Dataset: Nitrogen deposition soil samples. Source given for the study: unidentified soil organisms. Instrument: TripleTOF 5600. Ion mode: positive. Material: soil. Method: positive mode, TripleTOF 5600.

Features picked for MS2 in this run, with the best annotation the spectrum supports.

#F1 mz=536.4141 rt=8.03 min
strong (>30%): 427.3386 [C25H47O5+] 501.3779 [C28H53O7+ (loss of H2O + NH3)]
medium (5-30%): 281.0495 335.2956 353.3047 409.3349 [C25H45O4+] 483.3717 [C28H51O6+ (loss of 2 H2O + NH3)] 501.3530 536.4068
weak (<5%): 177.1611 503.0740
C28H58NO8+; most likely C28H54O8 as [M+NH4]+. No structure assigned.
Chance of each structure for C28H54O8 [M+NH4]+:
O=C(CCCCCCCCCCCCCCCCCCCCC(=O)OCC(O)CO)OCC(O)CO (in silico) (0.15)
O=C(CCCCCCCCCCCCCCCCCCCCC(=O)OC(CO)CO)OC(CO)CO (in silico) (0.05)
CC(C)CCCCCCCCCCCCCCCC(CC(=O)OCC(O)CO)C(=O)OCC(O)CO (0.05)
not listed (0.75)

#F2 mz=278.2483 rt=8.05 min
strong (>30%): 67.0559 [C5H7+] 79.0555 [C6H7+] 81.0711 [C6H9+] 93.0707 [C7H9+] 95.0862 [C7H11+] 109.1019 [C8H13+] 243.2104 [C18H27+ (loss of H2O + NH3)] 261.2228 [C18H29O+ (loss of NH3)]
medium (5-30%): 107.0861 [C8H11+] 121.1015 [C9H13+] 123.1172 [C9H15+] 135.1165 [C10H15+] 145.1008 [C11H13+] 173.1327
Composition C18H32NO+; not identified further. Class: Fatty Acyls.

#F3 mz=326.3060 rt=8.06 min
strong (>30%): 55.0546 [C4H7+] 57.0714 [C4H9+] 67.0552 [C5H7+] 69.0705 [C5H9+] 81.0703 [C6H9+] 83.0854 [C6H11+] 93.0686 [C7H9+] 95.0857 [C7H11+] 109.0995 119.0860 [C9H11+] 133.1011 [C10H13+] 273.2607 [C20H33+ (loss of 2 H2O + NH3)] 291.2703 [C20H35O+ (loss of H2O + NH3)] 308.2921 [C20H38NO+ (loss of H2O)]
C20H40NO2+; most likely C20H39NO2 as [M+H]+. No structure assigned.

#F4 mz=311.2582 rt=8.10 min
strong (>30%): 67.0555 [C5H7+] 81.0709 [C6H9+] 93.0697 [C7H9+] 95.0871 [C7H11+] 109.1007 [C8H13+] 279.2317 [C18H31O2+ (loss of CH4O)]
medium (5-30%): 55.0564 69.0706 [C5H9+] 79.0542 [C6H7+] 97.1031 107.0848 [C8H11+] 121.1023 [C9H13+] 161.1352 311.2547 [C19H35O3+ precursor]
Composition C19H35O3+; not identified further.

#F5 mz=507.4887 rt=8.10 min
strong (>30%): 254.2478 [C16H32NO+]
medium (5-30%): 83.0863 [C6H11+] 97.1008 [C7H13+] 135.1157 [C10H15+] 219.2100 [C16H27+] 237.2223 [C16H29O+]
weak (<5%): 69.0719 81.0702 95.0846 100.0754 111.0805 114.0908 [C6H12NO+] 149.1310 [C11H17+] 163.1475 [C12H19+]
Composition C32H63N2O2+; not identified further.

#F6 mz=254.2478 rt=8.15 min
strong (>30%): 55.0553 [C4H7+] 57.0708 [C4H9+] 69.0707 [C5H9+] 81.0710 [C6H9+] 83.0863 [C6H11+] 93.0696 [C7H9+] 95.0859 [C7H11+] 97.1011 [C7H13+] 107.0851 [C8H11+] 219.2112 [C16H27+ (loss of H2O + NH3)] 254.2484 [C16H32NO+ precursor]
medium (5-30%): 67.0549 [C5H7+] 121.1017 [C9H13+] 135.1165 [C10H15+]
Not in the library, but it fragments like FA 18:1 amide offset by -28.0313 = -C2H4. So [M+H]+ of C16H31NO. Suggests C2H4 fewer (chain two carbons shorter).

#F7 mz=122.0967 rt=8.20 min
strong (>30%): 77.0396 [C6H5+ (loss of C2H7N)] 79.0551 [C6H7+ (loss of C2H5N)] 106.0650 [C7H8N+ (loss of CH4)] 122.0963 [C8H12N+ precursor]
medium (5-30%): 41.0429 51.0263 53.0407 65.0403 [C5H5+ (loss of C3H7N)] 66.0474 81.0707 [C6H9+ (loss of C2H3N)] 107.0734 120.0793
weak (<5%): 78.0351 [C5H4N+ (loss of C3H8)] 92.0502 [C6H6N+ (loss of C2H6)]
C8H12N+; most likely C8H11N as [M+H]+. No structure assigned.
Chance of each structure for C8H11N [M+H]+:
2,4,6-Trimethylpyridine, Cc1cc(C)nc(C)c1 (0.28)
2,3,6-trimethylpyridine, Cc1ccc(C)c(C)n1 (0.06)
2,3,5-Trimethylpyridine, Cc1cnc(C)c(C)c1 (0.04)
not listed (0.62)

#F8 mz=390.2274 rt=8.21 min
strong (>30%): 105.0702 [C8H9+] 107.0500 [C7H7O+] 133.0652 [C9H9O+] 147.0817 [C10H11O+] 163.0766 [C10H11O2+] 181.0854 [C10H13O3+]
medium (5-30%): 91.0554 [C7H7+] 119.0864 [C9H11+] 121.0651 [C8H9O+] 135.0807 [C9H11O+] 145.0643 [C10H9O+] 159.0808 [C11H11O+] 173.0822 [C8H13O4+] 373.1829
Composition C22H32NO5+; not identified further.

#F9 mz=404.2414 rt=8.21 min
strong (>30%): 91.0551 [C7H7+] 105.0692 [C8H9+] 107.0502 [C7H7O+] 133.0650 [C9H9O+] 147.0808 [C10H11O+] 163.0764 [C10H11O2+]
medium (5-30%): 57.0721 109.0631 121.0652 [C8H9O+] 131.1052 [C7H15O2+] 145.0679 171.0782 237.1455 263.1630 [C16H23O3+]
Composition C23H34NO5+; not identified further.

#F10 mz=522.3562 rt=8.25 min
strong (>30%): 104.1083 [C5H14NO+] 184.0735 [C5H15NO4P+] 522.3553 [C26H53NO7P+ precursor]
medium (5-30%): 86.0982 124.9990 [C2H6O4P+] 504.3495 [C26H51NO6P+ (loss of H2O)]
weak (<5%): 258.1135 339.2975 445.2600
Level 3: LPC 18:1 | C26H52NO7P | [M+H]+.

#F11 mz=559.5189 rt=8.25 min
strong (>30%): 245.2253 [C18H29+] 263.2368 [C18H31O+] 280.2630 [C18H34NO+]
medium (5-30%): 81.0711 [C6H9+] 83.0863 [C6H11+] 95.0859 [C7H11+] 109.1016 [C8H13+] 123.1169 [C9H15+] 135.1165 [C10H15+] 147.1147 149.1317 [C11H17+] 161.1320 [C12H17+] 163.1486 [C12H19+] 165.1637 [C12H21+]
Composition C36H67N2O2+; not identified further.

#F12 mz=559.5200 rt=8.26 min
strong (>30%): 245.2271 [C18H29+] 263.2378 [C18H31O+] 280.2641 [C18H34NO+]
medium (5-30%): 81.0715 [C6H9+] 83.0870 [C6H11+] 95.0868 [C7H11+] 109.1024 [C8H13+] 121.1021 [C9H13+] 123.1178 [C9H15+] 135.1175 [C10H15+] 149.1331 [C11H17+] 163.1486 [C12H19+] 165.1646 [C12H21+] 175.1490 [C13H19+]
Composition C36H67N2O2+; not identified further.

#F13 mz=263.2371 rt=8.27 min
strong (>30%): 67.0557 [C5H7+] 81.0705 [C6H9+] 95.0861 [C7H11+] 109.1009 [C8H13+] 263.2368 [C18H31O+ precursor]
medium (5-30%): 55.0557 [C4H7+] 79.0560 [C6H7+] 91.0545 [C7H7+] 93.0703 [C7H9+] 105.0692 [C8H9+] 107.0853 [C8H11+] 119.0848 [C9H11+] 123.1144 245.2267 [C18H29+ (loss of H2O)]
Composition C18H31O+; not identified further.

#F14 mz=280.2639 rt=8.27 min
strong (>30%): 55.0569 67.0561 69.0716 [C5H9+] 79.0555 [C6H7+] 81.0710 [C6H9+] 83.0868 [C6H11+] 93.0708 [C7H9+] 95.0864 [C7H11+] 109.1016 [C8H13+] 263.2373 [C18H31O+ (loss of NH3)]
medium (5-30%): 91.0551 [C7H7+] 97.1018 [C7H13+] 107.0859 [C8H11+] 245.2264 [C18H29+ (loss of H2O + NH3)]
Composition C18H34NO+; not identified further.

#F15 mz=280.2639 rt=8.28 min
strong (>30%): 67.0557 [C5H7+] 69.0713 [C5H9+] 79.0552 [C6H7+] 81.0705 [C6H9+] 83.0862 [C6H11+] 91.0549 [C7H7+] 93.0703 [C7H9+] 95.0857 [C7H11+] 109.1008 [C8H13+]
medium (5-30%): 55.0565 97.1011 [C7H13+] 105.0697 [C8H9+] 107.0853 [C8H11+] 263.2359 [C18H31O+ (loss of NH3)]
Composition C18H34NO+; not identified further.

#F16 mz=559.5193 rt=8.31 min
strong (>30%): 245.2267 [C18H29+] 263.2369 [C18H31O+] 280.2631 [C18H34NO+]
medium (5-30%): 81.0712 [C6H9+] 83.0868 [C6H11+] 95.0864 [C7H11+] 109.1017 [C8H13+] 121.1016 [C9H13+] 123.1173 [C9H15+] 135.1173 [C10H15+] 149.1329 [C11H17+] 161.1328 [C12H17+] 163.1483 [C12H19+] 165.1639 [C12H21+]
Composition C36H67N2O2+; not identified further.

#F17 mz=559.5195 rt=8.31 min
strong (>30%): 95.0864 [C7H11+] 245.2262 [C18H29+] 263.2361 [C18H31O+] 280.2628 [C18H34NO+]
medium (5-30%): 81.0713 [C6H9+] 109.1018 [C8H13+] 121.1020 [C9H13+] 123.1172 [C9H15+] 133.1017 [C10H13+] 135.1174 [C10H15+] 147.1174 [C11H15+] 149.1327 [C11H17+] 161.1332 [C12H17+] 163.1487 [C12H19+]
Composition C36H67N2O2+; not identified further.

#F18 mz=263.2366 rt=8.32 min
strong (>30%): 67.0555 [C5H7+] 81.0700 [C6H9+] 95.0852 [C7H11+] 109.1007 [C8H13+] 263.2358 [C18H31O+ precursor]
medium (5-30%): 79.0548 [C6H7+] 91.0536 [C7H7+] 93.0695 [C7H9+] 105.0693 [C8H9+] 107.0854 [C8H11+] 121.0998 [C9H13+] 123.1155 [C9H15+] 133.1001 [C10H13+] 245.2267 [C18H29+ (loss of H2O)]
Composition C18H31O+; not identified further. Class: Fatty Acyls.

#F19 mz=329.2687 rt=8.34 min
strong (>30%): 67.0565 69.0717 81.0695 [C6H9+] 83.0840 [C6H11+] 93.0695 [C7H9+] 95.0859 [C7H11+] 97.1009 [C7H13+] 98.9814 107.0862 [C8H11+] 121.1013 [C9H13+] 135.1153 [C10H15+] 219.2106 [C16H27+] 237.2249 311.2712
Lipid MG 16:1 (C19H36O4, [M+H]+); chains and positions are not fixed.

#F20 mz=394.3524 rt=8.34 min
strong (>30%): 45.0365 89.0612 133.0859 195.1233 [C8H19O5+]
medium (5-30%): 107.0707 [C4H11O3+] 151.0989 177.1111 250.1737 252.1720 376.3043 377.3247 [C21H45O5+ (loss of NH3)]
weak (<5%): 67.0552 114.0931
C21H48NO5+; most likely C21H44O5 as [M+NH4]+. No structure assigned.
Chance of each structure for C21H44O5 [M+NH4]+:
2-[2-[2-(2-tridecoxyethoxy)ethoxy]ethoxy]ethanol, CCCCCCCCCCCCCOCCOCCOCCOCCO (0.13)
2-[2-[2-(2-tridecan-7-yloxyethoxy)ethoxy]ethoxy]ethanol, CCCCCCC(CCCCCC)OCCOCCOCCOCCO (0.06)
CCCCCCCCCCCC(C)OCCOCCOCCOCCO (in silico) (0.04)
not listed (0.77)

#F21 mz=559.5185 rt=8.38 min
strong (>30%): 245.2260 [C18H29+] 263.2361 [C18H31O+] 280.2628 [C18H34NO+]
medium (5-30%): 81.0717 83.0873 95.0868 [C7H11+] 109.1025 [C8H13+] 121.1023 [C9H13+] 123.1179 [C9H15+] 135.1178 [C10H15+] 149.1334 [C11H17+] 161.1328 [C12H17+] 163.1484 [C12H19+] 165.1635 [C12H21+]
Composition C36H67N2O2+; not identified further.

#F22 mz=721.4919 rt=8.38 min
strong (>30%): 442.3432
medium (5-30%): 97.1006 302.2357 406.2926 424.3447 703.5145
No confident match or formula.

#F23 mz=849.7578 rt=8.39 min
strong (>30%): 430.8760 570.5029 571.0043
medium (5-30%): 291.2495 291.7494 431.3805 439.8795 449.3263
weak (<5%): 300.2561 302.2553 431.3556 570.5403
No annotation.

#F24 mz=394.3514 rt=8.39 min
strong (>30%): 45.0361 89.0602 133.0878 195.1243 [C8H19O5+]
medium (5-30%): 85.1000 [C6H13+] 114.0920 177.1212 377.3213
weak (<5%): 57.0738 69.0688 [C5H9+] 95.0843 [C7H11+] 151.0959 [C6H15O4+]
C21H48NO5+; most likely C21H44O5 as [M+NH4]+. No structure assigned. Class: Organooxygen compounds.
Chance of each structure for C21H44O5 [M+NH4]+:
2-[2-[2-(2-tridecoxyethoxy)ethoxy]ethoxy]ethanol, CCCCCCCCCCCCCOCCOCCOCCOCCO (0.13)
2-[2-[2-(2-tridecan-7-yloxyethoxy)ethoxy]ethoxy]ethanol, CCCCCCC(CCCCCC)OCCOCCOCCOCCO (0.06)
CCCCCCCCCCCC(C)OCCOCCOCCOCCO (in silico) (0.04)
not listed (0.77)

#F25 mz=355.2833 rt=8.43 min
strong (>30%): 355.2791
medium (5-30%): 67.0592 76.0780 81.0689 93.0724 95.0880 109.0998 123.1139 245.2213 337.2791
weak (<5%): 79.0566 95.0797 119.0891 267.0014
Unassigned.

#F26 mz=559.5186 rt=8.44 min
strong (>30%): 95.0861 [C7H11+] 109.1014 [C8H13+] 245.2257 [C18H29+] 263.2359 [C18H31O+] 280.2627 [C18H34NO+]
medium (5-30%): 81.0708 [C6H9+] 121.1016 [C9H13+] 123.1169 [C9H15+] 133.1017 [C10H13+] 149.1328 [C11H17+] 161.1327 [C12H17+] 163.1482 [C12H19+] 165.1635 [C12H21+] 175.1482 [C13H19+]
Composition C36H67N2O2+; not identified further.

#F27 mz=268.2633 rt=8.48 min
strong (>30%): 55.0564 57.0719 69.0708 [C5H9+] 79.0552 [C6H7+] 81.0699 [C6H9+] 83.0850 [C6H11+] 93.0698 [C7H9+] 95.0858 [C7H11+] 97.1004 [C7H13+] 100.0751 [C5H10NO+] 107.0844 [C8H11+] 135.1149 233.2259 [C17H29+ (loss of H2O + NH3)] 268.2626 [C17H34NO+ precursor]
Composition C17H34NO+; not identified further.

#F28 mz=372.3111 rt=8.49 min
strong (>30%): 67.0560 [C5H7+] 79.0554 [C6H7+] 81.0688 [C6H9+] 95.0870 [C7H11+] 109.1014 [C8H13+] 121.1019 [C9H13+] 123.1143 133.1007 [C10H13+] 151.1499 [C11H19+] 161.1323 [C12H17+] 163.1438 245.2283 [C18H29+] 263.2358 [C18H31O+] 337.2751 [C21H37O3+ (loss of H2O + NH3)]
Composition C21H42NO4+; not identified further.

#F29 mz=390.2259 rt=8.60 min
strong (>30%): 107.0498 [C7H7O+] 133.0647 [C9H9O+] 147.0814 [C10H11O+] 163.0755 [C10H11O2+] 181.0878 [C10H13O3+] 373.1842
medium (5-30%): 91.0552 [C7H7+] 105.0706 [C8H9+] 119.0853 [C9H11+] 121.0650 [C8H9O+] 131.0484 [C9H7O+] 145.0660 [C10H9O+] 165.0897 [C10H13O2+] 173.0795 [C8H13O4+]
Composition C22H32NO5+; not identified further.

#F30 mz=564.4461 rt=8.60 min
strong (>30%): 437.3649 [C27H49O4+] 529.4071 [C30H57O7+ (loss of H2O + NH3)]
medium (5-30%): 335.3370 363.3237 381.3347 455.3737 [C27H51O5+] 511.3972 [C30H55O6+ (loss of 2 H2O + NH3)]
weak (<5%): 135.1145 345.3084
C30H62NO8+; most likely C30H58O8 as [M+NH4]+. No structure assigned. Class: Glycerolipids.
Chance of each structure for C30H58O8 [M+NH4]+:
bis(2,3-dihydroxypropyl) tetracosanedioate, O=C(CCCCCCCCCCCCCCCCCCCCCCC(=O)OCC(O)CO)OCC(O)CO (0.49)
O=C(CCCCCCCCCCCCCCCCCCCCCCC(=O)OC(CO)CO)OC(CO)CO (in silico) (0.03)
not listed (0.48)

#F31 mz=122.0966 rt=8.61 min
strong (>30%): 77.0400 [C6H5+ (loss of C2H7N)] 79.0544 [C6H7+ (loss of C2H5N)] 106.0644 [C7H8N+ (loss of CH4)] 122.0959 [C8H12N+ precursor]
medium (5-30%): 53.0395 [C4H5+ (loss of C4H7N)] 65.0405 78.0348 [C5H4N+ (loss of C3H8)] 80.0481 [C5H6N+ (loss of C3H6)] 92.0486 [C6H6N+ (loss of C2H6)] 107.0722 120.0793
weak (<5%): 66.0485 94.0633 103.0592
Composition C8H12N+; not identified further.

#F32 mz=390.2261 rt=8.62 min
strong (>30%): 105.0706 [C8H9+] 107.0485 [C7H7O+] 133.0641 [C9H9O+] 147.0800 [C10H11O+] 163.0739 [C10H11O2+] 181.0853 [C10H13O3+]
medium (5-30%): 91.0543 [C7H7+] 119.0860 [C9H11+] 121.0641 [C8H9O+] 145.0642 [C10H9O+] 155.0712 [C8H11O3+] 173.0791 313.1416 [C19H21O4+ (loss of C3H11NO)] 373.1874
Composition C22H32NO5+; not identified further.

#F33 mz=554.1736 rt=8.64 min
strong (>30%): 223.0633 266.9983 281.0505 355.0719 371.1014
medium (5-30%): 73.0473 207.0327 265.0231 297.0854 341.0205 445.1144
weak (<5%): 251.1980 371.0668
No confident match or formula.
